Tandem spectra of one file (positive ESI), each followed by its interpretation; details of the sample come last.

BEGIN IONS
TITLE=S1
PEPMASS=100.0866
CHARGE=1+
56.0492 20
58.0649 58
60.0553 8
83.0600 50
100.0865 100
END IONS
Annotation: Ion formula C4H10N3+; adduct and structure open. Confidence 1.00. Observed at 266 s. Collision energy 35.
Peak formulas, by exact mass: 100.0865 = C4H10N3+ precursor; 83.0600 = C4H7N2+ (NH3 lost); 58.0649 = C3H8N+ (CH2N2 lost); 56.0492 = C3H6N+ (CH4N2 lost)

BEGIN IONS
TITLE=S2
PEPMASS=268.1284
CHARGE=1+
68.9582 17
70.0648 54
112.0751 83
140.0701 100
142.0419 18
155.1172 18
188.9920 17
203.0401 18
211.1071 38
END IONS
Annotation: Tentative composition C12H18N3O4+. Confidence 0.75. Observed at 267 s. Collision energy 35.
Peak formulas, by exact mass: 211.1071 = C10H15N2O3+ (C2H3NO lost); 155.1172 = C8H15N2O+; 140.0701 = C7H10NO2+; 112.0751 = C6H10NO+; 70.0648 = C4H8N+

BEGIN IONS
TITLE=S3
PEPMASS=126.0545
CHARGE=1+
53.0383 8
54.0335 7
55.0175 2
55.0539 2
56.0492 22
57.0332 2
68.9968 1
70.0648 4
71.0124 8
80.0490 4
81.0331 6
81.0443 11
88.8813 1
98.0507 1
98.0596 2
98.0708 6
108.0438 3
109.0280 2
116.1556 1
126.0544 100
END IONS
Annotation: Ion C6H8NO2+, likely [M+H]+ of C6H7NO2; structure open. Confidence 0.96. Observed at 268 s. Collision energy 35.
Peak formulas, by exact mass: 126.0544 = C6H8NO2+ precursor; 109.0280 = C6H5O2+ (NH3 lost); 108.0438 = C6H6NO+ (H2O lost); 98.0596 = C5H8NO+ (CO lost); 81.0331 = C5H5O+ (CH3NO lost); 80.0490 = C5H6N+ (CH2O2 lost); 71.0124 = C3H3O2+ (C3H5N lost); 70.0648 = C4H8N+ (C2O2 lost); 68.9968 = C3HO2+ (C3H7N lost); 57.0332 = C3H5O+ (C3H3NO lost); 56.0492 = C3H6N+ (C3H2O2 lost); 55.0539 = C4H7+ (C2HNO2 lost); 55.0175 = C3H3O+ (C3H5NO lost); 54.0335 = C3H4N+ (C3H4O2 lost); 53.0383 = C4H5+ (C2H3NO2 lost)
Candidates for C6H7NO2 [M+H]+, with the chance of each: 2-methyl-4H-1,4-oxazepin-5-one, CC1=CNC(=O)C=CO1 (0.06); Cc1occc(=O)c1N (in silico) (0.04); Cc1c(N)occc1=O (in silico) (0.03); other (0.87)

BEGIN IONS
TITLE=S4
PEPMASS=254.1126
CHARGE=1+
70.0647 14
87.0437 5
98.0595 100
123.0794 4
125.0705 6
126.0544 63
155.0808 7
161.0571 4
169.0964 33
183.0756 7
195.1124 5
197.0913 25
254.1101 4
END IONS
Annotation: Ion formula C11H16N3O4+; adduct and structure open. Class: Carboxylic acids and derivatives. Confidence 0.99. Observed at 268 s. Collision energy 35.
Peak formulas, by exact mass: 254.1101 = C11H16N3O4+ precursor; 197.0913 = C9H13N2O3+ (C2H3NO lost); 195.1124 = C10H15N2O2+ (CHNO2 lost); 183.0756 = C8H11N2O3+ (C3H5NO lost); 169.0964 = C8H13N2O2+ (C3H3NO2 lost); 155.0808 = C7H11N2O2+ (C4H5NO2 lost); 126.0544 = C6H8NO2+; 125.0705 = C6H9N2O+; 98.0595 = C5H8NO+; 87.0437 = C4H7O2+; 70.0647 = C4H8N+

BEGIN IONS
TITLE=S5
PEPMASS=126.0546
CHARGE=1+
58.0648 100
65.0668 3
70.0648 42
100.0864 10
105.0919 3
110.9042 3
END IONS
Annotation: Ion formula C6H8NO2+; adduct and structure open. Confidence 0.99. Observed at 269 s. Collision energy 35.
Peak formulas, by exact mass: 70.0648 = C4H8N+ (C2O2 lost)

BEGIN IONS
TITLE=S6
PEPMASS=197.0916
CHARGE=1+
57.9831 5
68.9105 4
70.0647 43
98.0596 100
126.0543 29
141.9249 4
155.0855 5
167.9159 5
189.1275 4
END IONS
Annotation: Ion formula C9H13N2O3+; adduct and structure open. Confidence 0.99. Observed at 269 s. Collision energy 35.
Peak formulas, by exact mass: 126.0543 = C6H8NO2+ (C3H5NO lost); 98.0596 = C5H8NO+ (C4H5NO2 lost); 70.0647 = C4H8N+
Candidates for C9H14N2O4 [M+H-H2O]+, with the chance of each: 2-[[2-(2-oxopyrrolidin-1-yl)acetyl]amino]propanoic acid, CC(NC(=O)CN1CCCC1=O)C(=O)O (0.23); other (0.77)

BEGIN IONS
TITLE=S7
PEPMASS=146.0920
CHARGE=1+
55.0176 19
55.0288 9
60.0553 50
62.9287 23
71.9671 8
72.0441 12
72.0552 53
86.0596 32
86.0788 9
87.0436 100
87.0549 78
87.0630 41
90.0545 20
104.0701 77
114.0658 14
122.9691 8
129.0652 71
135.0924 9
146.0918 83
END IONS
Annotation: Ion C5H12N3O2+, likely [M+H]+ of C5H11N3O2; structure open. Confidence 0.98. Observed at 269 s. Collision energy 35.
Peak formulas, by exact mass: 146.0918 = C5H12N3O2+ precursor; 129.0652 = C5H9N2O2+ (NH3 lost); 114.0658 = C4H8N3O+ (CH4O lost); 104.0701 = C4H10NO2+ (CH2N2 lost); 90.0545 = C3H8NO2+ (C2H4N2 lost); 87.0549 = C3H7N2O+ (C2H5NO lost); 87.0436 = C4H7O2+ (CH5N3 lost); 86.0596 = C4H8NO+ (CH4N2O lost); 72.0441 = C3H6NO+ (C2H6N2O lost); 55.0288 = C2H3N2+ (C3H9NO2 lost); 55.0176 = C3H3O+ (C2H9N3O lost)

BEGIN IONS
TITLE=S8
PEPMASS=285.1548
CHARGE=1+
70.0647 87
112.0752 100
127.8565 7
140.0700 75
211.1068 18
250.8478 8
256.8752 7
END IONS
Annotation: Ion C12H21N4O4+, likely [M+H]+ of C12H20N4O4; structure open. Confidence 1.00. Observed at 270 s. Collision energy 35.
Peak formulas, by exact mass: 211.1068 = C10H15N2O3+ (C2H6N2O lost); 140.0700 = C7H10NO2+; 112.0752 = C6H10NO+; 70.0647 = C4H8N+
Candidates for C12H20N4O4 [M+H]+, with the chance of each: CC(=O)N1CCCC1C(=O)NC(C)C(=O)NCC(N)=O (in silico) (0.23); other (0.77)

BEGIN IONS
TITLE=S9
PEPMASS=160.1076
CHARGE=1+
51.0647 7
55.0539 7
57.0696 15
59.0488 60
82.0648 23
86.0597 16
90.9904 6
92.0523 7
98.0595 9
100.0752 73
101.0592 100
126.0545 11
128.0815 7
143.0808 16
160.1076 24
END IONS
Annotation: Ion C6H14N3O2+, likely [M+H]+ of C6H13N3O2; structure open. Confidence 0.96. Observed at 271 s. Collision energy 35.
Peak formulas, by exact mass: 160.1076 = C6H14N3O2+ precursor; 143.0808 = C6H11N2O2+ (NH3 lost); 128.0815 = C5H10N3O+ (CH4O lost); 101.0592 = C5H9O2+ (CH5N3 lost); 100.0752 = C5H10NO+ (CH4N2O lost); 98.0595 = C5H8NO+ (CH6N2O lost); 86.0597 = C4H8NO+ (C2H6N2O lost); 82.0648 = C5H8N+ (CH6N2O2 lost); 59.0488 = C3H7O+; 57.0696 = C4H9+; 55.0539 = C4H7+
Candidates for C6H13N3O2 [M+H]+, with the chance of each: delta-guanidinovaleric acid, N=C(N)NCCCCC(=O)O (0.34); other (0.66)

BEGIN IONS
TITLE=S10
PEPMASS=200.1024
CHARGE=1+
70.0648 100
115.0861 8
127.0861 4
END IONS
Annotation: Ion C8H14N3O3+, likely [M+H]+ of C8H13N3O3; structure open. Class: Carboxylic acids and derivatives. Confidence 0.97. Observed at 271 s. Collision energy 35.
Peak formulas, by exact mass: 115.0861 = C5H11N2O+ (C3H3NO2 lost); 70.0648 = C4H8N+
Candidates for C8H13N3O3 [M+H]+, with the chance of each: 1-(2-formamidoacetyl)pyrrolidine-2-carboxamide, NC(=O)C1CCCN1C(=O)CNC=O (0.42); other (0.58)

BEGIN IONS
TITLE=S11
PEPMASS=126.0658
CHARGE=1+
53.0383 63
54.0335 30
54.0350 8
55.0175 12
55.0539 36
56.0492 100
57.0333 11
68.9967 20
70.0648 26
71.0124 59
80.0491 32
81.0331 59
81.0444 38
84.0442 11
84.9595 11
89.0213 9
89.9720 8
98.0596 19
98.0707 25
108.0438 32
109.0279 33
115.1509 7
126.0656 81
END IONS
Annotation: Ion C5H8N3O+, likely [M+H]+ of C5H7N3O; structure open. Confidence 0.99. Observed at 271 s. Collision energy 35.
Peak formulas, by exact mass: 126.0656 = C5H8N3O+ precursor; 98.0707 = C4H8N3+ (CO lost); 84.0442 = C4H6NO+ (CH2N2 lost); 81.0444 = C4H5N2+ (CH3NO lost); 70.0648 = C4H8N+ (CN2O lost); 57.0333 = C3H5O+ (C2H3N3 lost); 56.0492 = C3H6N+ (C2H2N2O lost); 55.0539 = C4H7+ (CHN3O lost); 55.0175 = C3H3O+ (C2H5N3 lost); 54.0335 = C3H4N+ (C2H4N2O lost); 53.0383 = C4H5+ (CH3N3O lost)

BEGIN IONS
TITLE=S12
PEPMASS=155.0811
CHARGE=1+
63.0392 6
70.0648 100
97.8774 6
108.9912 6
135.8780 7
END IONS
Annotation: Ion formula C7H11N2O2+; adduct and structure open. May be an in-source fragment. Confidence 1.00. Observed at 271 s. Collision energy 35.
Peak formulas, by exact mass: 70.0648 = C4H8N+ (C3H3NO2 lost)

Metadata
Organism: Homo sapiens
Mass spectrometer: Obitrap ID-X Tribrid
Study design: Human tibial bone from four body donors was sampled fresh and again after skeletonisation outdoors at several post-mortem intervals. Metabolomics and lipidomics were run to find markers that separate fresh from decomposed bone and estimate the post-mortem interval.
This injection: time: 834 days post-mortem; method: HILIC, positive ESI, metabolomics; decomposition stage: Skeletonised; material: tibial bone; clinical group: deceased body donor
Title: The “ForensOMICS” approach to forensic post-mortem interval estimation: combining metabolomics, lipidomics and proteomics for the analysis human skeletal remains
